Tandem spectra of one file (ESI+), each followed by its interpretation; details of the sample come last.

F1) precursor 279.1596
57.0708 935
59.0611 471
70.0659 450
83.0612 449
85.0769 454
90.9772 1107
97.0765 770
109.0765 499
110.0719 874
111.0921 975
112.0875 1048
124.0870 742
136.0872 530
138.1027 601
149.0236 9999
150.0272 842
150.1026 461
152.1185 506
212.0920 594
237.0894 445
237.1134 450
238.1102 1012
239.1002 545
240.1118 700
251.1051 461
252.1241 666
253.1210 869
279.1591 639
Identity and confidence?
Composition C16H23O4+; not identified further. Likely class: Benzene and substituted derivatives. (p = 0.99). RT 10.3 min.
Possible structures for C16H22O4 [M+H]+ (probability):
23% Dibutyl phthalate, CCCCOC(=O)c1ccccc1C(=O)OCCCC
6% Diisobutyl phthalate, CC(C)COC(=O)c1ccccc1C(=O)OCC(C)C
5% Octyl hydrogen phthalate, CCCCCCCCOC(=O)c1ccccc1C(=O)O
66% something else

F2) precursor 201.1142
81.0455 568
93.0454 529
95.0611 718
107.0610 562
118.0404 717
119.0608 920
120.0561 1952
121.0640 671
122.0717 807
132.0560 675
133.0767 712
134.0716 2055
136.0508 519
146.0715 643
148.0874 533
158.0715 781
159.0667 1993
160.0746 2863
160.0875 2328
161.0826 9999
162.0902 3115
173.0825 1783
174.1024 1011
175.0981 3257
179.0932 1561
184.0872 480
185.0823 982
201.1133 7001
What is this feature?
Main product ions: 175.0981 C9H11N4+, 161.0826 C8H9N4+. The ion is best explained as C11H13N4+. RT 10.4 min.

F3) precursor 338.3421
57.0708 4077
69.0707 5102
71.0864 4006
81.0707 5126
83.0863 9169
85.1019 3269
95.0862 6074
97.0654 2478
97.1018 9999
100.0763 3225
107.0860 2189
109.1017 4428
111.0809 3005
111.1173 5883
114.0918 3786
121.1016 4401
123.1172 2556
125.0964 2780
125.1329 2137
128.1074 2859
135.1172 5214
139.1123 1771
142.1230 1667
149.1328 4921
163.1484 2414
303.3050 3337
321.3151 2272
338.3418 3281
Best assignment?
Fragments: 111.1173 C8H15+, 97.1018 C7H13+, 95.0862 C7H11+, 83.0863 C6H11+. [M+H]+ of FA 22:1 amide, C22H43NO; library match, given at the level the spectrum supports. Belongs to fatty acid amide. RT 10.4 min.

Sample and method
Species: Mus musculus
MS platform: Q Exactive Plus
Strain: Neuro-2a
Treatment: acetamiprid
Material: cells
Project: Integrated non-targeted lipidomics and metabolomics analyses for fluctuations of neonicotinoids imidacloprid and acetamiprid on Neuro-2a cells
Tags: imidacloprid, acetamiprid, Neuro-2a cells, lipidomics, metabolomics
